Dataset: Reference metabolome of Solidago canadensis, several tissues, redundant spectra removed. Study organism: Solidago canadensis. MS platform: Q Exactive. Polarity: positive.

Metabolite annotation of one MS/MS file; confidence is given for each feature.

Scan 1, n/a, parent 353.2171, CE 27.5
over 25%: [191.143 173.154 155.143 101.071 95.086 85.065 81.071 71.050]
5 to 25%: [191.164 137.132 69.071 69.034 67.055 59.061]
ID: C16H33O8+; most likely C16H32O8 as [M+H]+. No structure assigned. Likely class: Fatty Acyls. (p = 0.96).
Peaks: m/z 67.055 C5H7+; m/z 69.034 C4H5O+; m/z 69.071 C5H9+; m/z 71.050 C4H7O+; m/z 81.071 C6H9+; m/z 85.065 C5H9O+; m/z 95.086 C7H11+; m/z 137.132 C10H17+; m/z 155.143 C10H19O+; m/z 173.154 C10H21O2+; m/z 191.143 C13H19O+; m/z 191.164 C10H23O3+

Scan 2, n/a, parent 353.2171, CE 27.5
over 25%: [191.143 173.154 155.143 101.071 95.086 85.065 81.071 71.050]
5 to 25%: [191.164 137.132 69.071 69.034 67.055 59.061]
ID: C16H33O8+; most likely C16H32O8 as [M+H]+. No structure assigned. Likely class: Fatty Acyls. (p = 0.96).
Peaks: m/z 67.055 C5H7+; m/z 69.034 C4H5O+; m/z 69.071 C5H9+; m/z 71.050 C4H7O+; m/z 81.071 C6H9+; m/z 85.065 C5H9O+; m/z 95.086 C7H11+; m/z 137.132 C10H17+; m/z 155.143 C10H19O+; m/z 173.154 C10H21O2+; m/z 191.143 C13H19O+; m/z 191.164 C10H23O3+

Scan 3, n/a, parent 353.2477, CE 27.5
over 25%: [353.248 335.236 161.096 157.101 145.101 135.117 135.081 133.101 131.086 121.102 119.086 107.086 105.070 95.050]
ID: The ion is C24H33O2+. (p = 1.00).
Peaks: m/z 95.050 C6H7O+; m/z 105.070 C8H9+; m/z 107.086 C8H11+; m/z 119.086 C9H11+; m/z 121.102 C9H13+; m/z 131.086 C10H11+; m/z 133.101 C10H13+; m/z 135.081 C9H11O+; m/z 135.117 C10H15+; m/z 145.101 C11H13+; m/z 157.101 C12H13+; m/z 161.096 C11H13O+; m/z 335.236 C24H31O+; m/z 353.248 precursor

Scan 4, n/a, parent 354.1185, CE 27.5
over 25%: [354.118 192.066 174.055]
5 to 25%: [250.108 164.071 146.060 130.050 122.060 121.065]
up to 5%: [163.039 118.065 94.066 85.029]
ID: The ion is C16H20NO8+. (p = 1.00).
Peaks: m/z 85.029 C4H5O2+; m/z 118.065 C8H8N+; m/z 121.065 C8H9O+; m/z 122.060 C7H8NO+; m/z 130.050 C5H8NO3+; m/z 146.060 C9H8NO+; m/z 163.039 C9H7O3+; m/z 164.071 C9H10NO2+; m/z 174.055 C10H8NO2+; m/z 192.066 C10H10NO3+; m/z 250.108 C13H16NO4+; m/z 354.118 precursor

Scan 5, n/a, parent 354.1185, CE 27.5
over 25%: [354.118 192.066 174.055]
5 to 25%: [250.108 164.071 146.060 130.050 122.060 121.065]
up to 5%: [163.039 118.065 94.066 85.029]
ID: The ion is C16H20NO8+. (p = 1.00).
Peaks: m/z 85.029 C4H5O2+; m/z 118.065 C8H8N+; m/z 121.065 C8H9O+; m/z 122.060 C7H8NO+; m/z 130.050 C5H8NO3+; m/z 146.060 C9H8NO+; m/z 163.039 C9H7O3+; m/z 164.071 C9H10NO2+; m/z 174.055 C10H8NO2+; m/z 192.066 C10H10NO3+; m/z 250.108 C13H16NO4+; m/z 354.118 precursor

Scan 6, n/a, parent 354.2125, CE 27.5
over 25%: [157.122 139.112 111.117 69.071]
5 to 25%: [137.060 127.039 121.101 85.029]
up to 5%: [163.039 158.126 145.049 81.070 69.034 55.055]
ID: C15H32NO8+; most likely C15H28O8 as [M+NH4]+. No structure assigned. Likely class: Fatty Acyls. (p = 0.98).
Peaks: m/z 55.055 C4H7+; m/z 69.034 C4H5O+; m/z 69.071 C5H9+; m/z 85.029 C4H5O2+; m/z 111.117 C8H15+; m/z 121.101 C9H13+; m/z 127.039 C6H7O3+; m/z 137.060 C8H9O2+; m/z 139.112 C9H15O+; m/z 145.049 C6H9O4+; m/z 157.122 C9H17O2+; m/z 163.039 C9H7O3+

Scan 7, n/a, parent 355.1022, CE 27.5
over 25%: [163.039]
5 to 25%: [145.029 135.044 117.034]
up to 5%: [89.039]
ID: Putatively Chlorogenic Acid (C16H18O9, [M+H]+): O=C(C=Cc1ccc(O)c(O)c1)OC1CC(O)(C(=O)O)CC(O)C1O Alternative with the same formula: Cryptochlorogenic acid (O=C(C=Cc1ccc(O)c(O)c1)OC1C(O)CC(O)(C(=O)O)CC1O). (Organic oxygen compounds > Organooxygen compounds).
Peaks: m/z 89.039 C7H5+; m/z 117.034 C8H5O+; m/z 135.044 C8H7O2+; m/z 145.029 C9H5O2+; m/z 163.039 C9H7O3+

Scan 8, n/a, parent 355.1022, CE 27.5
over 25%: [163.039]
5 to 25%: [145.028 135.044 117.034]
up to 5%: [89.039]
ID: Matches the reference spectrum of Chlorogenic Acid. Formula C16H18O9, ion [M+H]+, structure O=C(C=Cc1ccc(O)c(O)c1)OC1CC(O)(C(=O)O)CC(O)C1O. The spectrum does not separate it from Cryptochlorogenic acid (O=C(C=Cc1ccc(O)c(O)c1)OC1C(O)CC(O)(C(=O)O)CC1O). Belongs to Organic oxygen compounds / Organooxygen compounds.
Peaks: m/z 89.039 C7H5+; m/z 117.034 C8H5O+; m/z 135.044 C8H7O2+; m/z 145.028 C9H5O2+; m/z 163.039 C9H7O3+

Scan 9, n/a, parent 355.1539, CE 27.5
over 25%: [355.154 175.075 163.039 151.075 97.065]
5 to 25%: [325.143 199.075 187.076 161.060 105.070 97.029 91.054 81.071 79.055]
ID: The ion is best explained as C21H23O5+.
Peaks: m/z 79.055 C6H7+; m/z 81.071 C6H9+; m/z 91.054 C7H7+; m/z 97.029 C5H5O2+; m/z 97.065 C6H9O+; m/z 105.070 C8H9+; m/z 151.075 C9H11O2+; m/z 161.060 C10H9O2+; m/z 163.039 C9H7O3+; m/z 175.075 C11H11O2+; m/z 187.076 C12H11O2+; m/z 199.075 C13H11O2+; m/z 325.143 C20H21O4+; m/z 355.154 precursor

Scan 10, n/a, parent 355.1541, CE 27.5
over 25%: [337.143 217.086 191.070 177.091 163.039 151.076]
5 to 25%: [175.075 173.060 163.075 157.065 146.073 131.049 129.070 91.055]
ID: The ion is C21H23O5+. (p = 1.00).
Peaks: m/z 91.055 C7H7+; m/z 129.070 C10H9+; m/z 131.049 C9H7O+; m/z 146.073 C10H10O+•; m/z 151.076 C9H11O2+; m/z 157.065 C11H9O+; m/z 163.039 C9H7O3+; m/z 163.075 C10H11O2+; m/z 173.060 C11H9O2+; m/z 175.075 C11H11O2+; m/z 177.091 C11H13O2+; m/z 191.070 C11H11O3+; m/z 217.086 C13H13O3+; m/z 337.143 C21H21O4+

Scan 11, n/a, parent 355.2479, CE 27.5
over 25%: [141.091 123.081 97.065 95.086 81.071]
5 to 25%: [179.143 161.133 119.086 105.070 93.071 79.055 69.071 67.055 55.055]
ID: The ion is C20H35O5+. (p = 1.00).
Peaks: m/z 55.055 C4H7+; m/z 67.055 C5H7+; m/z 69.071 C5H9+; m/z 79.055 C6H7+; m/z 81.071 C6H9+; m/z 93.071 C7H9+; m/z 95.086 C7H11+; m/z 97.065 C6H9O+; m/z 105.070 C8H9+; m/z 119.086 C9H11+; m/z 123.081 C8H11O+; m/z 141.091 C8H13O2+; m/z 161.133 C12H17+; m/z 179.143 C12H19O+

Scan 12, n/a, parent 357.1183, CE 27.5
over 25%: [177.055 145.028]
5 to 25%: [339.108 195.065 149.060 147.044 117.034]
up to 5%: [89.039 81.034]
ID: C16H21O9+; most likely C16H20O9 as [M+H]+. No structure assigned. Likely class: Cinnamic acids and derivatives. (p = 0.97).
Possible structures for C16H20O9 [M+H]+ (probability): Feruloyl Hexoside, COc1cc(C=CC(=O)OC2OC(CO)C(O)C(O)C2O)ccc1O, p=0.20; HY-N2723, COc1cc(C=CC(=O)OCC2OC(O)C(O)C(O)C2O)ccc1O, p=0.08; something else, p=0.72
Peaks: m/z 89.039 C7H5+; m/z 117.034 C8H5O+; m/z 145.028 C9H5O2+; m/z 147.044 C9H7O2+; m/z 149.060 C9H9O2+; m/z 177.055 C10H9O3+; m/z 195.065 C10H11O4+; m/z 339.108 C16H19O8+

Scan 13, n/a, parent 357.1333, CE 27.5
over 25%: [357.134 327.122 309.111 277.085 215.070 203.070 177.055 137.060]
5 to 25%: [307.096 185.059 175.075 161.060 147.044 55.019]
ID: The ion is C20H21O6+. (p = 1.00).
Possible structures (probability): Balanophonin, COc1cc(C2Oc3c(OC)cc(C=CC=O)cc3C2CO)ccc1O as [M+H]+, p=0.17; Erythro-Guaiacylglycerol-beta-coniferyl aldehyde ether, COc1cc(C(O)C(CO)Oc2ccc(C=CC=O)cc2OC)ccc1O as [M+H-H2O]+, p=0.04; Pluviatilol, COc1cc(C2OCC3C(c4ccc5c(c4)OCO5)OCC23)ccc1O as [M+H]+, p=0.03; something else, p=0.76
Peaks: m/z 55.019 C3H3O+; m/z 137.060 C8H9O2+; m/z 147.044 C9H7O2+; m/z 161.060 C10H9O2+; m/z 175.075 C11H11O2+; m/z 177.055 C10H9O3+; m/z 185.059 C12H9O2+; m/z 203.070 C12H11O3+; m/z 215.070 C13H11O3+; m/z 307.096 C19H15O4+; m/z 327.122 C19H19O5+; m/z 357.134 precursor

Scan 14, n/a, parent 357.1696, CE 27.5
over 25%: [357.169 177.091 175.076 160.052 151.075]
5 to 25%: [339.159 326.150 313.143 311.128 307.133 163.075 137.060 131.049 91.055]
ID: The ion is C21H25O5+. (p = 1.00).
Peaks: m/z 91.055 C7H7+; m/z 131.049 C9H7O+; m/z 137.060 C8H9O2+; m/z 151.075 C9H11O2+; m/z 160.052 C10H8O2+•; m/z 163.075 C10H11O2+; m/z 175.076 C11H11O2+; m/z 177.091 C11H13O2+; m/z 307.133 C20H19O3+; m/z 311.128 C19H19O4+; m/z 313.143 C19H21O4+; m/z 339.159 C21H23O4+; m/z 357.169 precursor

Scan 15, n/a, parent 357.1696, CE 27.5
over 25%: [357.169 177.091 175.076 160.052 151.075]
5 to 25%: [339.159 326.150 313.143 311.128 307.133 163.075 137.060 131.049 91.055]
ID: The ion is C21H25O5+. (p = 1.00).
Peaks: m/z 91.055 C7H7+; m/z 131.049 C9H7O+; m/z 137.060 C8H9O2+; m/z 151.075 C9H11O2+; m/z 160.052 C10H8O2+•; m/z 163.075 C10H11O2+; m/z 175.076 C11H11O2+; m/z 177.091 C11H13O2+; m/z 307.133 C20H19O3+; m/z 311.128 C19H19O4+; m/z 313.143 C19H21O4+; m/z 339.159 C21H23O4+; m/z 357.169 precursor

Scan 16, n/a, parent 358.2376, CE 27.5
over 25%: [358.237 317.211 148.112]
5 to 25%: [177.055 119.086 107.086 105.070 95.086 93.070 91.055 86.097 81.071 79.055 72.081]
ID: The ion is C22H32NO3+. (p = 0.98).
Peaks: m/z 72.081 C4H10N+; m/z 79.055 C6H7+; m/z 81.071 C6H9+; m/z 86.097 C5H12N+; m/z 91.055 C7H7+; m/z 93.070 C7H9+; m/z 95.086 C7H11+; m/z 105.070 C8H9+; m/z 107.086 C8H11+; m/z 119.086 C9H11+; m/z 148.112 C10H14N+; m/z 177.055 C10H9O3+; m/z 317.211 C20H29O3+; m/z 358.237 precursor

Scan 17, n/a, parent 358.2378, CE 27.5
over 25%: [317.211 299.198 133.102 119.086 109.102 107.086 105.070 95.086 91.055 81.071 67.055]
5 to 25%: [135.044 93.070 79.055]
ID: The ion is C22H32NO3+. (p = 0.98).
Peaks: m/z 67.055 C5H7+; m/z 79.055 C6H7+; m/z 81.071 C6H9+; m/z 91.055 C7H7+; m/z 93.070 C7H9+; m/z 95.086 C7H11+; m/z 105.070 C8H9+; m/z 107.086 C8H11+; m/z 109.102 C8H13+; m/z 119.086 C9H11+; m/z 133.102 C10H13+; m/z 135.044 C8H7O2+; m/z 317.211 C20H29O3+

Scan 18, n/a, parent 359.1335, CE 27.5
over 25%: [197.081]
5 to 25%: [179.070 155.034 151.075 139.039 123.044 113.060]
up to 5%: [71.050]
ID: C16H23O9+; most likely C16H22O9 as [M+H]+. No structure assigned. Likely class: Organooxygen compounds. (p = 0.96).
Peaks: m/z 71.050 C4H7O+; m/z 113.060 C6H9O2+; m/z 123.044 C7H7O2+; m/z 139.039 C7H7O3+; m/z 151.075 C9H11O2+; m/z 155.034 C7H7O4+; m/z 179.070 C10H11O3+; m/z 197.081 C10H13O4+

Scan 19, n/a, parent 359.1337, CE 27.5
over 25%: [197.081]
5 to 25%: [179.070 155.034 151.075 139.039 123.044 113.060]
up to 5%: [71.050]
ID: C16H23O9+; most likely C16H22O9 as [M+H]+. No structure assigned. Likely class: Organooxygen compounds. (p = 0.99).
Peaks: m/z 113.060 C6H9O2+; m/z 123.044 C7H7O2+; m/z 139.039 C7H7O3+; m/z 151.075 C9H11O2+; m/z 155.034 C7H7O4+; m/z 179.070 C10H11O3+; m/z 197.081 C10H13O4+

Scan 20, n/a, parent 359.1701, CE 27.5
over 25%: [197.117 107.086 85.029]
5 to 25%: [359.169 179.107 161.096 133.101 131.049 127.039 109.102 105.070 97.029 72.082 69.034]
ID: C17H27O8+; most likely C17H26O8 as [M+H]+. No structure assigned. (p = 0.98).
Possible structures for C17H26O8 [M+H]+ (probability): CC1(C)CC(OC2OC(CO)C(O)C(O)C2O)CC2(C)OC(=O)C=C12, p=0.38; something else, p=0.62
Peaks: m/z 69.034 C4H5O+; m/z 85.029 C4H5O2+; m/z 97.029 C5H5O2+; m/z 105.070 C8H9+; m/z 107.086 C8H11+; m/z 109.102 C8H13+; m/z 127.039 C6H7O3+; m/z 131.049 C9H7O+; m/z 133.101 C10H13+; m/z 161.096 C11H13O+; m/z 179.107 C11H15O2+; m/z 197.117 C11H17O3+; m/z 359.169 precursor

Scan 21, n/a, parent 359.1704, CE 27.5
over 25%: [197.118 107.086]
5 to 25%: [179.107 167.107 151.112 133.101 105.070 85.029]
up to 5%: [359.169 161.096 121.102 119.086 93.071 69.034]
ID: C17H27O8+; most likely C17H26O8 as [M+H]+. No structure assigned. (p = 0.99).
Peaks: m/z 85.029 C4H5O2+; m/z 93.071 C7H9+; m/z 105.070 C8H9+; m/z 107.086 C8H11+; m/z 119.086 C9H11+; m/z 121.102 C9H13+; m/z 133.101 C10H13+; m/z 151.112 C10H15O+; m/z 161.096 C11H13O+; m/z 167.107 C10H15O2+; m/z 179.107 C11H15O2+; m/z 197.118 C11H17O3+; m/z 359.169 precursor

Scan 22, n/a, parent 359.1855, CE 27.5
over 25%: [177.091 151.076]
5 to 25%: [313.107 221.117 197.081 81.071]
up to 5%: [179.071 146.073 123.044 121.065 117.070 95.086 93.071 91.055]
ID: The ion is C21H27O5+. (p = 1.00).
Peaks: m/z 81.071 C6H9+; m/z 91.055 C7H7+; m/z 95.086 C7H11+; m/z 151.076 C9H11O2+; m/z 177.091 C11H13O2+; m/z 179.071 C10H11O3+; m/z 197.081 C10H13O4+; m/z 221.117 C13H17O3+

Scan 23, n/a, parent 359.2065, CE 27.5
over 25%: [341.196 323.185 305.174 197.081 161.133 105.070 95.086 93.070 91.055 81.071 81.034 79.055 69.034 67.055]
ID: The ion is C18H31O7+. (p = 1.00).
Peaks: m/z 67.055 C5H7+; m/z 69.034 C4H5O+; m/z 79.055 C6H7+; m/z 81.034 C5H5O+; m/z 81.071 C6H9+; m/z 91.055 C7H7+; m/z 93.070 C7H9+; m/z 95.086 C7H11+; m/z 105.070 C8H9+; m/z 161.133 C12H17+; m/z 197.081 C10H13O4+; m/z 323.185 C18H27O5+; m/z 341.196 C18H29O6+

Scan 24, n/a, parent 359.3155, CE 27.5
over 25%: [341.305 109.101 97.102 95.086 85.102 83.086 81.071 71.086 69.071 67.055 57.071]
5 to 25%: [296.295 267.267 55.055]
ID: C21H42O4, seen as [M+H]+: MG 18:0. Class: monoacylglycerol.
Peaks: m/z 55.055 C4H7+; m/z 57.071 C4H9+; m/z 67.055 C5H7+; m/z 69.071 C5H9+; m/z 71.086 C5H11+; m/z 81.071 C6H9+; m/z 83.086 C6H11+; m/z 85.102 C6H13+; m/z 95.086 C7H11+; m/z 97.102 C7H13+; m/z 109.101 C8H13+; m/z 341.305 C21H41O3+

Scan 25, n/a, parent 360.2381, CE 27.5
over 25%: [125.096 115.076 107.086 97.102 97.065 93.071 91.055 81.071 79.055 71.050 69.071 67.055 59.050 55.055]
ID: C18H34NO6+; most likely C18H30O6 as [M+NH4]+. No structure assigned. (p = 0.94).
Peaks: m/z 55.055 C4H7+; m/z 59.050 C3H7O+; m/z 67.055 C5H7+; m/z 69.071 C5H9+; m/z 71.050 C4H7O+; m/z 79.055 C6H7+; m/z 81.071 C6H9+; m/z 91.055 C7H7+; m/z 93.071 C7H9+; m/z 97.065 C6H9O+; m/z 97.102 C7H13+; m/z 107.086 C8H11+; m/z 115.076 C6H11O2+; m/z 125.096 C8H13O+

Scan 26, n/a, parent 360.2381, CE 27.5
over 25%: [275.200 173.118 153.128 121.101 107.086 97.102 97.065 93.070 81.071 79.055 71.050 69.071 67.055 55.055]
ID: The ion is C18H34NO6+. (p = 1.00).
Peaks: m/z 55.055 C4H7+; m/z 67.055 C5H7+; m/z 69.071 C5H9+; m/z 71.050 C4H7O+; m/z 79.055 C6H7+; m/z 81.071 C6H9+; m/z 93.070 C7H9+; m/z 97.065 C6H9O+; m/z 97.102 C7H13+; m/z 107.086 C8H11+; m/z 121.101 C9H13+; m/z 153.128 C10H17O+; m/z 173.118 C9H17O3+

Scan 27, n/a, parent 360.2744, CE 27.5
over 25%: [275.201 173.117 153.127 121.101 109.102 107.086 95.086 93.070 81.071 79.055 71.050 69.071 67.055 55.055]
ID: C19H38NO5+; most likely C19H34O5 as [M+NH4]+. No structure assigned. Likely class: Fatty Acyls. (p = 0.96).
Peaks: m/z 55.055 C4H7+; m/z 67.055 C5H7+; m/z 69.071 C5H9+; m/z 71.050 C4H7O+; m/z 79.055 C6H7+; m/z 81.071 C6H9+; m/z 93.070 C7H9+; m/z 95.086 C7H11+; m/z 107.086 C8H11+; m/z 109.102 C8H13+; m/z 121.101 C9H13+; m/z 153.127 C10H17O+; m/z 173.117 C9H17O3+; m/z 275.201 C18H27O2+

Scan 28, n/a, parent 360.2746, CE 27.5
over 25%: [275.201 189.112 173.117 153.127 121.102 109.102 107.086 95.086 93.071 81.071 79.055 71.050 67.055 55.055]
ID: C19H38NO5+; most likely C19H34O5 as [M+NH4]+. No structure assigned. Likely class: Fatty Acyls. (p = 0.94).
Peaks: m/z 55.055 C4H7+; m/z 67.055 C5H7+; m/z 71.050 C4H7O+; m/z 79.055 C6H7+; m/z 81.071 C6H9+; m/z 93.071 C7H9+; m/z 95.086 C7H11+; m/z 107.086 C8H11+; m/z 109.102 C8H13+; m/z 121.102 C9H13+; m/z 153.127 C10H17O+; m/z 173.117 C9H17O3+; m/z 189.112 C9H17O4+; m/z 275.201 C18H27O2+

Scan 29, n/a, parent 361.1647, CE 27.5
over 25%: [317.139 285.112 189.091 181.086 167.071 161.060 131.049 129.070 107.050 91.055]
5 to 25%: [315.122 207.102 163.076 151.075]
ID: The ion is C20H25O6+. (p = 1.00).
Peaks: m/z 91.055 C7H7+; m/z 107.050 C7H7O+; m/z 129.070 C10H9+; m/z 131.049 C9H7O+; m/z 151.075 C9H11O2+; m/z 161.060 C10H9O2+; m/z 163.076 C10H11O2+; m/z 167.071 C9H11O3+; m/z 181.086 C10H13O3+; m/z 189.091 C12H13O2+; m/z 207.102 C12H15O3+; m/z 285.112 C17H17O4+; m/z 317.139 C18H21O5+

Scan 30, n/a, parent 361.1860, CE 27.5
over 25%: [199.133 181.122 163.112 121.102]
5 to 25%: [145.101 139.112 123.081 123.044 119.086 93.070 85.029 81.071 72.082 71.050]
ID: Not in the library, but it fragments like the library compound (CC1=C2CC(O)(C(C)(C)O)C(OC3OC(CO)C(O)C(O)C3O)CC(C)C2CC1=O) offset by -70.0419 = -C4H6O. So [M+H]+ of C17H28O8. The link is tentative.
Peaks: m/z 81.071 C6H9+; m/z 85.029 C4H5O2+; m/z 93.070 C7H9+; m/z 119.086 C9H11+; m/z 121.102 C9H13+; m/z 123.081 C8H11O+; m/z 139.112 C9H15O+; m/z 145.101 C11H13+; m/z 163.112 C11H15O+; m/z 181.122 C11H17O2+; m/z 199.133 C11H19O3+

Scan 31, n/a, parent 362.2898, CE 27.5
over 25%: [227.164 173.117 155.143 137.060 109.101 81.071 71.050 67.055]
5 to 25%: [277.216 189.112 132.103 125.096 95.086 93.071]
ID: The ion is C19H40NO5+. Likely class: Fatty Acyls. (p = 0.99).
Peaks: m/z 67.055 C5H7+; m/z 71.050 C4H7O+; m/z 81.071 C6H9+; m/z 93.071 C7H9+; m/z 95.086 C7H11+; m/z 109.101 C8H13+; m/z 125.096 C8H13O+; m/z 137.060 C8H9O2+; m/z 155.143 C10H19O+; m/z 173.117 C9H17O3+; m/z 189.112 C9H17O4+

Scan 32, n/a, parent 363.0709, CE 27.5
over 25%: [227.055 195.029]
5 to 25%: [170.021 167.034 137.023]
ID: Tentative composition C17H15O9+. (p = 0.80).
Peaks: m/z 137.023 C7H5O3+; m/z 167.034 C8H7O4+; m/z 195.029 C9H7O5+; m/z 227.055 C10H11O6+

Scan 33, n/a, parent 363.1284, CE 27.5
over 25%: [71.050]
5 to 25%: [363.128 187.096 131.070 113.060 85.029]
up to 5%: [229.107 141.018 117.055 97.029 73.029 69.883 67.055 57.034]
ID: Tentative composition C15H23O10+. (p = 0.65).
Peaks: m/z 67.055 C5H7+; m/z 71.050 C4H7O+; m/z 73.029 C3H5O2+; m/z 85.029 C4H5O2+; m/z 97.029 C5H5O2+; m/z 113.060 C6H9O2+; m/z 117.055 C5H9O3+; m/z 131.070 C6H11O3+; m/z 141.018 C6H5O4+; m/z 187.096 C9H15O4+; m/z 229.107 C11H17O5+; m/z 363.128 precursor
